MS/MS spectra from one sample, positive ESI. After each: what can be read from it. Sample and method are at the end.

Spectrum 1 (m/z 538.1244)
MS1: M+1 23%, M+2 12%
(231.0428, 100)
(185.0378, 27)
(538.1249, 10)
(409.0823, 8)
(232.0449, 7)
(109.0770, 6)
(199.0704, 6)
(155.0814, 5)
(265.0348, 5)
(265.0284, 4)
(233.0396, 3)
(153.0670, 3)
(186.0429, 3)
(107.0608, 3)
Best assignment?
Ion C18H28N5O10S2+, likely [M+H]+ of C18H27N5O10S2; structure open. Class: Carboxylic acids and derivatives. Retention 124 s. CE 15.
Annotated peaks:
m/z 538.1249 C18H28N5O10S2+ precursor
m/z 199.0704 C8H11N2O4+
m/z 155.0814 C7H11N2O2+
m/z 109.0770 C6H9N2+

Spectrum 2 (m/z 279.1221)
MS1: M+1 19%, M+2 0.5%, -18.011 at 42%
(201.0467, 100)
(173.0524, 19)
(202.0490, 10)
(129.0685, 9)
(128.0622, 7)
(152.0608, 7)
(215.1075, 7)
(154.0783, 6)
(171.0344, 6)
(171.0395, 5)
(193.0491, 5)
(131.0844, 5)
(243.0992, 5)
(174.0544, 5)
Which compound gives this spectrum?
No confident match or formula. Retention 719 s. CE 15.

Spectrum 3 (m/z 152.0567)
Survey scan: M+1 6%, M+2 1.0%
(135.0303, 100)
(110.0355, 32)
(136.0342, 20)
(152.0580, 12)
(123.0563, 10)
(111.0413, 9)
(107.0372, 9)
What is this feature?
Composition C5H6N5O+; not identified further. Retention 74 s. CE 15.
Annotated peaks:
m/z 152.0580 C5H6N5O+ precursor
m/z 135.0303 C5H3N4O+ (loss of NH3)
m/z 110.0355 C4H4N3O+ (loss of CH2N2)

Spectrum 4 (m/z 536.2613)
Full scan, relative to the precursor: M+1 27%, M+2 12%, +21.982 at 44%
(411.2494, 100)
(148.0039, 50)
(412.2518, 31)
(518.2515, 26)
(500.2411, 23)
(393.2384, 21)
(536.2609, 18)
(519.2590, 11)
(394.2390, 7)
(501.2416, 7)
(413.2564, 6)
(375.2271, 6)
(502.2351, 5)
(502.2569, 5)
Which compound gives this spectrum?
Level 2: C26H43NO7S | [M+Na]+ | CC(CCC(=O)NCCS(=O)(=O)O)C1CCC2C3C(O)CC4CC(=O)CCC4(C)C3CC(O)C12C. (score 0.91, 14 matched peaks). Retention 637 s. CE 15.
Annotated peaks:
m/z 536.2609 C26H43NNaO7S+ precursor
m/z 518.2515 C26H41NNaO6S+ (loss of H2O)
m/z 411.2494 C24H36NaO4+

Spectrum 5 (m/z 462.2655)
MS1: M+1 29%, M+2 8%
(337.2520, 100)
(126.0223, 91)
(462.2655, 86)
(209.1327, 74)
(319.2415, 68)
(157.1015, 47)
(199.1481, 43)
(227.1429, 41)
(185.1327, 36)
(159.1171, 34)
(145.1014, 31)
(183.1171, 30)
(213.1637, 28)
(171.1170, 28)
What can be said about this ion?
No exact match. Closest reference: Taurodeoxycholic acid, CC(CCC(=O)NCCS(=O)(=O)O)C1CCC2C3CCC4CC(O)CCC4(C)C3CC(O)C12C ([M+H-2H2O]+ 464.2829), shifted by -2.0157 (-H2). Ion formula C26H40NO4S+. The formula is firmer than the structure. Retention 654 s. CE 15.
Annotated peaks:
m/z 462.2655 C26H40NO4S+ precursor
m/z 337.2520 C24H33O+
m/z 319.2415 C24H31+
m/z 227.1429 C16H19O+
m/z 213.1637 C16H21+
m/z 209.1327 C16H17+
m/z 199.1481 C15H19+
m/z 185.1327 C14H17+
m/z 183.1171 C14H15+
m/z 171.1170 C13H15+
m/z 159.1171 C12H15+
m/z 157.1015 C12H13+
m/z 145.1014 C11H13+
m/z 126.0223 C2H8NO3S+

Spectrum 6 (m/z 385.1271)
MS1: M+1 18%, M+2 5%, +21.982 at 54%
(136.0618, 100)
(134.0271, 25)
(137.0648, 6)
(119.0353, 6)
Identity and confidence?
[M+H]+ of C14H20N6O5S. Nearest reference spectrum S-adenosylhomocysteine, O=C(O)C(N)CCSCC1OC(n2cnc3c(N)ncnc32)C(O)C1O; the fit is partial, so an isomer is as likely. Belongs to 5-deoxyribonucleosides. Retention 149 s. CE 15.
Annotated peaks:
m/z 134.0271 C4H8NO2S+
m/z 119.0353 C5H3N4+

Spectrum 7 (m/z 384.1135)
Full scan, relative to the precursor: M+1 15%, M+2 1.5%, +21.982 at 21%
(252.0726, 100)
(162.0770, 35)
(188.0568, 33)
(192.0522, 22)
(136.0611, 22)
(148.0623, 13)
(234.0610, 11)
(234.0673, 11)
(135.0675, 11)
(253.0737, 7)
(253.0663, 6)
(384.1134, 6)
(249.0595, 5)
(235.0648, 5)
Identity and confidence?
Tentative: S-N6-succinyladenosine (C14H17N5O8, [M+H]+), O=C(O)CC(Nc1ncnc2c1ncn2C1OC(CO)C(O)C1O)C(=O)O, or a close isomer. (Nucleosides, nucleotides, and analogues / Purine nucleosides). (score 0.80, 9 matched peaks). Retention 260 s. CE 15.
Annotated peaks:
m/z 384.1134 C14H18N5O8+ precursor
m/z 252.0726 C9H10N5O4+
m/z 192.0522 C7H6N5O2+
m/z 148.0623 C6H6N5+
m/z 135.0675 C6H7N4+

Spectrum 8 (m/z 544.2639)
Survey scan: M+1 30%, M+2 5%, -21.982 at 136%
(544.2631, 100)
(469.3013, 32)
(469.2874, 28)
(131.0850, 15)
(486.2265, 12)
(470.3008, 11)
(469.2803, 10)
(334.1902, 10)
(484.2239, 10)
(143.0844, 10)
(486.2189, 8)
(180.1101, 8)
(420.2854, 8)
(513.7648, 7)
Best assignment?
No confident match or formula. Retention 650 s. CE 15.

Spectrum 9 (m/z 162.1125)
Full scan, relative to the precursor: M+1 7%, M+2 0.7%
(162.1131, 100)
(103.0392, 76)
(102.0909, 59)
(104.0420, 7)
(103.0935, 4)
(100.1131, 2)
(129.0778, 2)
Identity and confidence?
Composition C7H16NO3+; not identified further. Class: Organonitrogen compounds. Retention 45 s. CE 15.
Annotated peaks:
m/z 162.1131 C7H16NO3+ precursor
m/z 103.0392 C4H7O3+ (loss of C3H9N)
m/z 102.0909 C5H12NO+ (loss of C2H4O2)

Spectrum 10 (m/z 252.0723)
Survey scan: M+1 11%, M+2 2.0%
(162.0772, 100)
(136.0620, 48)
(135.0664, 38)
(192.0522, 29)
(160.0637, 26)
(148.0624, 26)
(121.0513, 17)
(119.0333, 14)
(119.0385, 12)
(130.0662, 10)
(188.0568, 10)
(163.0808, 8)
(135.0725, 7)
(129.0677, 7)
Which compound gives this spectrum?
Ion C9H10N5O4+, likely [M+H]+ of C9H9N5O4; structure open. Class: Carboxylic acids and derivatives. Retention 260 s. CE 15.
Structure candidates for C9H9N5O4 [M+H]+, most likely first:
2-(9H-purin-6-ylamino)butanedioic acid, O=C(O)CC(Nc1ncnc2[nH]cnc12)C(=O)O (0.32)
O=C(O)CC(N=c1ncnc2[nH][nH]cc1-2)C(=O)O (in silico) (0.04)
not listed (0.64)
Annotated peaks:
m/z 192.0522 C7H6N5O2+ (loss of C2H4O2)
m/z 188.0568 C8H6N5O+ (loss of CH2O2 + H2O)
m/z 162.0772 C7H8N5+ (loss of C2H2O4)
m/z 148.0624 C6H6N5+
m/z 136.0620 C5H6N5+
m/z 135.0664 C6H7N4+
m/z 121.0513 C5H5N4+
m/z 119.0333 C4H7O4+

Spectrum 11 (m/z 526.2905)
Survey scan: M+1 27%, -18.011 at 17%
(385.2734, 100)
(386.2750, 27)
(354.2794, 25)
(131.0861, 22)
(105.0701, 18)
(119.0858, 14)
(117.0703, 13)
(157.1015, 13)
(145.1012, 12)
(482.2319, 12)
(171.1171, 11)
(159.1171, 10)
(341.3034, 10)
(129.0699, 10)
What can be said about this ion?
lysophosphatidylethanolamine; LPE 22:6; C27H44NO7P; [M+H]+. The chain is known only by its carbons and double bonds. Retention 751 s. CE 15.
Annotated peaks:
m/z 482.2319 C24H37NO7P+ (loss of C3H8)
m/z 385.2734 C25H37O3+
m/z 341.3034 C21H41O3+
m/z 171.1171 C13H15+
m/z 159.1171 C12H15+
m/z 157.1015 C12H13+
m/z 145.1012 C11H13+
m/z 131.0861 C10H11+
m/z 129.0699 C10H9+
m/z 119.0858 C9H11+
m/z 117.0703 C9H9+
m/z 105.0701 C8H9+

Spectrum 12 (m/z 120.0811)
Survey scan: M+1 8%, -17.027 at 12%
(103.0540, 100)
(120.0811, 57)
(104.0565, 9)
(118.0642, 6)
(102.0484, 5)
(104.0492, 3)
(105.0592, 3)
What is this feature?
Composition C8H10N+; not identified further. May be an in-source fragment. Retention 198 s. CE 15.
Annotated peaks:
m/z 120.0811 C8H10N+ precursor
m/z 103.0540 C8H7+ (loss of NH3)

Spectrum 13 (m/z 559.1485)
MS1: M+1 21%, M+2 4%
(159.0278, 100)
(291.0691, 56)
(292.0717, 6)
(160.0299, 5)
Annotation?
Composition C20H24N8NaO10+; not identified further. Class: Purine nucleosides. Retention 173 s. CE 15.

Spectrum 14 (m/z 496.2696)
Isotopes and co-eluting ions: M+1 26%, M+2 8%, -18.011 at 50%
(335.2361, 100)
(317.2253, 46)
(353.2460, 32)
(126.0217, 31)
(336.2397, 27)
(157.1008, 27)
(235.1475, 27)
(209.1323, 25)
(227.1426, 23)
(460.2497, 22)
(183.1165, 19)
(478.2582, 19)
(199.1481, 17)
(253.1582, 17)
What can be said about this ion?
Composition C26H42NO6S+; not identified further. Class: Steroids and steroid derivatives. Retention 636 s. CE 15.
Annotated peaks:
m/z 460.2497 C26H38NO4S+ (loss of 2 H2O)
m/z 353.2460 C24H33O2+
m/z 335.2361 C24H31O+
m/z 317.2253 C24H29+
m/z 253.1582 C18H21O+
m/z 235.1475 C18H19+
m/z 227.1426 C16H19O+
m/z 209.1323 C16H17+
m/z 199.1481 C15H19+
m/z 183.1165 C14H15+
m/z 157.1008 C12H13+
m/z 126.0217 C2H8NO3S+

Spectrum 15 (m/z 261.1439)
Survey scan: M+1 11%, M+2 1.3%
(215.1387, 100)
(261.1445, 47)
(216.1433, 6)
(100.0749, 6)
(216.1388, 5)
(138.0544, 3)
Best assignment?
Ion C11H21N2O5+, likely [M+H]+ of C11H20N2O5; structure open. Class: Carboxylic acids and derivatives. Retention 112 s. CE 15.
Annotated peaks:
m/z 261.1445 C11H21N2O5+ precursor
m/z 215.1387 C10H19N2O3+ (loss of CH2O2)
m/z 100.0749 C5H10NO+

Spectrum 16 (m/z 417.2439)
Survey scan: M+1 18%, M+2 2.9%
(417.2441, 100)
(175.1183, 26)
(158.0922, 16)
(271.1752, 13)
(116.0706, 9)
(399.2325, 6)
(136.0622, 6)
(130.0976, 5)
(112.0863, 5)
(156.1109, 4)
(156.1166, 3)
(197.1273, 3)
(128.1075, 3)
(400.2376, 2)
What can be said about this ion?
Ion C17H33N6O6+, likely [M+H]+ of C17H32N6O6; structure open. Class: Polypeptides. Retention 277 s. CE 15.
Annotated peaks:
m/z 417.2441 C17H33N6O6+ precursor
m/z 399.2325 C17H31N6O5+ (loss of H2O)
m/z 271.1752 C12H23N4O3+
m/z 175.1183 C6H15N4O2+
m/z 158.0922 C6H12N3O2+
m/z 136.0622 C5H6N5+
m/z 130.0976 C5H12N3O+
m/z 128.1075 C7H14NO+
m/z 116.0706 C5H10NO2+
m/z 112.0863 C5H10N3+

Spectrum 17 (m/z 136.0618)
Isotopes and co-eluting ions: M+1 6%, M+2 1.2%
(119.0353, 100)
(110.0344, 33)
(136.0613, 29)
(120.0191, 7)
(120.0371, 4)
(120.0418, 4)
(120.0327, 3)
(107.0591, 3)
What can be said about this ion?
Composition C5H6N5+; not identified further. Class: Imidazopyrimidines. Retention 66 s. CE 15.
Annotated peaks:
m/z 136.0613 C5H6N5+ precursor
m/z 119.0353 C5H3N4+ (loss of NH3)

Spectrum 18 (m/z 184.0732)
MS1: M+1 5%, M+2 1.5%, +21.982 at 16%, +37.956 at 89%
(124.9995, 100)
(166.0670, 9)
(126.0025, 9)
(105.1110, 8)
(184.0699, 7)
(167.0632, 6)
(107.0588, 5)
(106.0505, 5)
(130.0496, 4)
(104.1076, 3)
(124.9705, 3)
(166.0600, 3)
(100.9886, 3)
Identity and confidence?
Composition C5H15NO4P+; not identified further. Retention 46 s. CE 15.
Annotated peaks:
m/z 124.9995 C2H6O4P+ (loss of C3H9N)

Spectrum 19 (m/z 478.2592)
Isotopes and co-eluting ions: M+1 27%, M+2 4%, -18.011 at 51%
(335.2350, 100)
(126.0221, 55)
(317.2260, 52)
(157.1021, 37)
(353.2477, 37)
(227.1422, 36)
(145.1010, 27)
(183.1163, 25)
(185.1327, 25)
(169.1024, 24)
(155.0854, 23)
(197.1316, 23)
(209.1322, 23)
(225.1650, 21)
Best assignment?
Composition C26H40NO5S+; not identified further. Class: Steroids and steroid derivatives. Possibly an in-source product of scan 14. Retention 637 s. CE 15.
Annotated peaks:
m/z 353.2477 C24H33O2+
m/z 335.2350 C24H31O+
m/z 317.2260 C24H29+
m/z 227.1422 C16H19O+
m/z 225.1650 C17H21+
m/z 209.1322 C16H17+
m/z 197.1316 C15H17+
m/z 185.1327 C14H17+
m/z 183.1163 C14H15+
m/z 169.1024 C13H13+
m/z 157.1021 C12H13+
m/z 155.0854 C12H11+
m/z 145.1010 C11H13+
m/z 126.0221 C2H8NO3S+

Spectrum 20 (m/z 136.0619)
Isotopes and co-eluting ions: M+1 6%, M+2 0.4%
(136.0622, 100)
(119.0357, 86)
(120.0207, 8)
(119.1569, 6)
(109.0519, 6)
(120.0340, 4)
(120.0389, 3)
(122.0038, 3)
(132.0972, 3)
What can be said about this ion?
Composition C5H6N5+; not identified further. Class: Imidazopyrimidines. May be an in-source fragment. Retention 307 s. CE 15.
Annotated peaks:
m/z 136.0622 C5H6N5+ precursor
m/z 119.0357 C5H3N4+ (loss of NH3)
m/z 109.0519 C4H5N4+ (loss of HCN)

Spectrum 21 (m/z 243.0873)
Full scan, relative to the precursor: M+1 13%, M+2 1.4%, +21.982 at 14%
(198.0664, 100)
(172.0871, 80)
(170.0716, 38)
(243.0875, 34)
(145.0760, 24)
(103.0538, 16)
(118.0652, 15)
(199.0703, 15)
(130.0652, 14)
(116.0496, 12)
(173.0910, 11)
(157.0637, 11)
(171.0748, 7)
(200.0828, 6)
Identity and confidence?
Neutral formula C12H10N4O2 ([M+H]+); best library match lumichrome, SMILES Cc1cc2nc3[nH]c(=O)[nH]c(=O)c3nc2cc1C. Compound class: Pteridines and derivatives. Retention 575 s. CE 15.
Annotated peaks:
m/z 243.0875 C12H11N4O2+ precursor
m/z 200.0828 C11H10N3O+ (loss of HNCO)
m/z 198.0664 C11H8N3O+ (loss of CH3NO)
m/z 172.0871 C10H10N3+ (loss of C2HNO2)
m/z 170.0716 C10H8N3+ (loss of C2H3NO2)
m/z 145.0760 C9H9N2+ (loss of C3H2N2O2)
m/z 130.0652 C9H8N+
m/z 118.0652 C8H8N+
m/z 116.0496 C8H6N+
m/z 103.0538 C8H7+

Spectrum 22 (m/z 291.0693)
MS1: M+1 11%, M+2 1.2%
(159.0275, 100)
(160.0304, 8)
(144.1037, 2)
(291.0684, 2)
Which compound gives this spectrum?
[M+Na]+ of C10H12N4O5: Inosine, O=c1nc[nH]c2c1ncn2C1OC(CO)C(O)C1O. Retention 53 s. CE 15.
Structure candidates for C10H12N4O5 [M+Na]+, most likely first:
Inosine, O=c1nc[nH]c2c1ncn2C1OC(CO)C(O)C1O (0.94)
not listed (0.06)
Annotated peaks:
m/z 291.0684 C10H12N4NaO5+ precursor
m/z 159.0275 C5H4N4NaO+

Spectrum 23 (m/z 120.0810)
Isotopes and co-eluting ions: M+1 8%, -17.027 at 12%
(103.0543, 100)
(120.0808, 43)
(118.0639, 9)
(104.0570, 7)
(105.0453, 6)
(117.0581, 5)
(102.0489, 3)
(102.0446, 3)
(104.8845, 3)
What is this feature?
Composition C8H10N+; not identified further. Retention 86 s. CE 15.
Annotated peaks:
m/z 120.0808 C8H10N+ precursor
m/z 103.0543 C8H7+ (loss of NH3)

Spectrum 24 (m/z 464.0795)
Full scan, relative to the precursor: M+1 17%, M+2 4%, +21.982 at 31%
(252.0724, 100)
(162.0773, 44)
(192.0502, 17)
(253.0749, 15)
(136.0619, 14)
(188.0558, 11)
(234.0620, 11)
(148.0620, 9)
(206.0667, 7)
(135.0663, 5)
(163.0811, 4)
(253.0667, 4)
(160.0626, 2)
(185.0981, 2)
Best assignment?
C14H18N5O11P, seen as [M+H]+. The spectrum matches 2-[[9-[(2S,3S,4R,5R)-3,4-dihydroxy-5-(phosphonooxymethyl)oxolan-2-yl]purin-6-yl]amino]butanedioic acid, OC(=O)C(CC(=O)O)Nc1ncnc2c1ncn2C1OC(COP(=O)(O)O)C(O)C1O (MSI level 2). Belongs to Nucleosides, nucleotides, and analogues > Purine nucleotides. Retention 210 s. CE 15.
Annotated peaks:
m/z 148.0620 C6H6N5+
m/z 136.0619 C5H6N5+ protonated adenine

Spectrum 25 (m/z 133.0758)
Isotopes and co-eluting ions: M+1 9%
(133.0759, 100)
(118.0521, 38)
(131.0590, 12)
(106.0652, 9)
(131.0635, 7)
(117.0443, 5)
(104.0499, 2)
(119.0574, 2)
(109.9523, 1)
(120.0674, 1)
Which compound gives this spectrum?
Ion C8H9N2+, likely [M+H]+ of C8H8N2; structure open. Retention 286 s. CE 15.
Structure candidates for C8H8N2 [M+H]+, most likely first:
5-Methylbenzimidazole, Cc1ccc2nc[nH]c2c1 (0.40)
4-methyl-1H-benzimidazole, Cc1cccc2[nH]cnc12 (0.08)
not listed (0.52)
Annotated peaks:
m/z 133.0759 C8H9N2+ precursor
m/z 117.0443 C7H5N2+ (loss of CH4)
m/z 106.0652 C7H8N+ (loss of HCN)
m/z 104.0499 C7H6N+ (loss of CH3N)

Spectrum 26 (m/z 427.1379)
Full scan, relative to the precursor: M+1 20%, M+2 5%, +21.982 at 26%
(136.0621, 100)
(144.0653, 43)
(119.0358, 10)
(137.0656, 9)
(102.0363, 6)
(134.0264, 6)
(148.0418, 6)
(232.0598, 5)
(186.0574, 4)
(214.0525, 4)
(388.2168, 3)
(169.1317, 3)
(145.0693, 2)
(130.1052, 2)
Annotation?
Ion C16H23N6O6S+, likely [M+H]+ of C16H22N6O6S; structure open. Class: 5'-deoxyribonucleosides. Retention 282 s. CE 15.
Structure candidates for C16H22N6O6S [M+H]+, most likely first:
CC(=O)NC(CCSCC1OC(n2cnc3c(N)ncnc32)C(O)C1O)C(=O)O (in silico) (0.21)
not listed (0.79)
Annotated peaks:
m/z 148.0418 C5H10NO2S+
m/z 144.0653 C6H10NO3+
m/z 136.0621 C5H6N5+
m/z 134.0264 C4H8NO2S+
m/z 119.0358 C5H3N4+
m/z 102.0363 C4H8NS+

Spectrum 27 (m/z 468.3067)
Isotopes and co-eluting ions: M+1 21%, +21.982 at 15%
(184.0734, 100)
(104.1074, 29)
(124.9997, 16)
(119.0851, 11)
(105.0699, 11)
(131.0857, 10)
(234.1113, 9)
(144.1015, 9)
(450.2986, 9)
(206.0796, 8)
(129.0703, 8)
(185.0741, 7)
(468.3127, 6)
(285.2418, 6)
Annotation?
Fragments are those of a lysophosphatidylcholine. Mass fits LPC 14:0, C22H46NO7P, as [M+H]+. The spectrum gives chain length, not branching or attachment site. Retention 736 s. CE 15.
Annotated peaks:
m/z 468.3127 C22H47NO7P+ precursor
m/z 450.2986 C22H45NO6P+ (loss of H2O)
m/z 285.2418 C17H33O3+
m/z 234.1113 C13H16NO3+
m/z 206.0796 C11H12NO3+
m/z 184.0734 C5H15NO4P+
m/z 144.1015 C7H14NO2+
m/z 131.0857 C10H11+
m/z 129.0703 C10H9+
m/z 124.9997 C2H6O4P+
m/z 119.0851 C9H11+
m/z 105.0699 C8H9+
m/z 104.1074 C5H14NO+

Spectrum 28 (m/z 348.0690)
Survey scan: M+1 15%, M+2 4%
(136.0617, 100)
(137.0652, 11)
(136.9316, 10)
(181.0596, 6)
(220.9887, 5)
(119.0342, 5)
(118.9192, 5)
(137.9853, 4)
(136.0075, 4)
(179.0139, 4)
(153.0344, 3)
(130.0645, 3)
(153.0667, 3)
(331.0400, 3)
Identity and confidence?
adenosine 5'-monophosphate, Nc1ncnc2c1ncn2C1OC(COP(=O)(O)O)C(O)C1O or a close isomer (C10H14N5O7P, [M+H]+). Retention 270 s. CE 15.
Structure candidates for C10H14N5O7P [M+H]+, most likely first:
adenosine 5'-monophosphate, Nc1ncnc2c1ncn2C1OC(COP(=O)(O)O)C(O)C1O (0.48)
3'-AMP, Nc1ncnc2c1ncn2C1OC(CO)C(OP(=O)(O)O)C1O (0.15)
2'-Adenylic acid, Nc1ncnc2c1ncn2C1OC(CO)C(O)C1OP(=O)(O)O (0.08)
Nc1ncnc2c1ncn2C1OC(CO)C(O)(P(=O)(O)O)C1O (0.03)
Nc1ncnc2c1ncn2C1(P(=O)(O)O)OC(CO)C(O)C1O (0.03)
not listed (0.23)

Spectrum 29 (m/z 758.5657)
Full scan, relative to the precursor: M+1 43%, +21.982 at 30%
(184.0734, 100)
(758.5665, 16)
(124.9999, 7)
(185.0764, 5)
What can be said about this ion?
Lipid PC 34:2 (C42H80NO8P, [M+H]+); chains and positions are not fixed. Retention 741 s. CE 15.
Annotated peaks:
m/z 758.5665 C42H81NO8P+ precursor
m/z 184.0734 C5H15NO4P+
m/z 124.9999 C2H6O4P+

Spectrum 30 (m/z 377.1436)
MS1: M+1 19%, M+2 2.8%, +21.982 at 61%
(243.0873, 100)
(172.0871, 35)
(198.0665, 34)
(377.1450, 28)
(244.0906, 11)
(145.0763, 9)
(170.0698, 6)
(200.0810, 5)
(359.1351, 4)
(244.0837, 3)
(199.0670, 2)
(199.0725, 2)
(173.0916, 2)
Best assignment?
Neutral formula C17H20N4O6 ([M+H]+); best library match Riboflavin, SMILES Cc1cc2nc3c(=O)[nH]c(=O)nc-3n(CC(O)C(O)C(O)CO)c2cc1C. No standard was run, so an isomer is possible. Compound class: Organoheterocyclic compounds / Pteridines and derivatives. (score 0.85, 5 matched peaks). Retention 413 s. CE 15.
Annotated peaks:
m/z 377.1450 C17H21N4O6+ precursor
m/z 359.1351 C17H19N4O5+ (loss of H2O)
m/z 200.0810 C11H10N3O+
m/z 198.0665 C11H8N3O+
m/z 172.0871 C10H10N3+

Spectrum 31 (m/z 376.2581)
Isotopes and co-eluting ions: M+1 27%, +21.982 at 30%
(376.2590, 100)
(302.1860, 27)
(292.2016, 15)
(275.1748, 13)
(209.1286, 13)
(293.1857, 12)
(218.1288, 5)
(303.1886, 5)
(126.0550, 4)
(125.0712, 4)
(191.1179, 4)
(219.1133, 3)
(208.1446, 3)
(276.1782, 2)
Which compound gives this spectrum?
Composition C21H34N3O3+; not identified further. Class: Benzene and substituted derivatives. Retention 710 s. CE 15.
Annotated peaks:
m/z 376.2590 C21H34N3O3+ precursor
m/z 302.1860 C17H24N3O2+ (loss of C4H10O)
m/z 293.1857 C16H25N2O3+ (loss of C5H9N)
m/z 292.2016 C16H26N3O2+ (loss of C5H8O)
m/z 275.1748 C16H23N2O2+
m/z 219.1133 C12H15N2O2+
m/z 218.1288 C12H16N3O+
m/z 209.1286 C11H17N2O2+
m/z 208.1446 C11H18N3O+
m/z 191.1179 C11H15N2O+
m/z 126.0550 C6H8NO2+
m/z 125.0712 C6H9N2O+

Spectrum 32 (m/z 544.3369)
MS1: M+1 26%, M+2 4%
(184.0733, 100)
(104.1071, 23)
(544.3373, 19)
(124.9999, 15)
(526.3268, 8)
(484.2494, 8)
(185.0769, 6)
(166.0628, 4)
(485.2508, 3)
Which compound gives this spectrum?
lysophosphatidylcholine; LPC 20:4; C28H50NO7P; [M+H]+. The chain is known only by its carbons and double bonds. Retention 756 s. CE 15.
Annotated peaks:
m/z 544.3373 C28H51NO7P+ precursor
m/z 526.3268 C28H49NO6P+ (loss of H2O)
m/z 184.0733 C5H15NO4P+
m/z 124.9999 C2H6O4P+
m/z 104.1071 C5H14NO+

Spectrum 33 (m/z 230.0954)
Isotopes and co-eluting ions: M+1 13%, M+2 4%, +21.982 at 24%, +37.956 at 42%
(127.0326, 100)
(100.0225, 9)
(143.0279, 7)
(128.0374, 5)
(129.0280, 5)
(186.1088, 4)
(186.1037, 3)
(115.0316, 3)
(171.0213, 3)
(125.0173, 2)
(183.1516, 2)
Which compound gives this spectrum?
Composition C9H16N3O2S+; not identified further. Class: Carboxylic acids and derivatives. Retention 62 s. CE 15.
Annotated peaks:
m/z 143.0279 C5H7N2OS+ (loss of C4H9NO)
m/z 127.0326 C5H7N2S+
m/z 100.0225 C4H6NS+

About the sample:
Acquired on: Waters SYNAPT G2-S
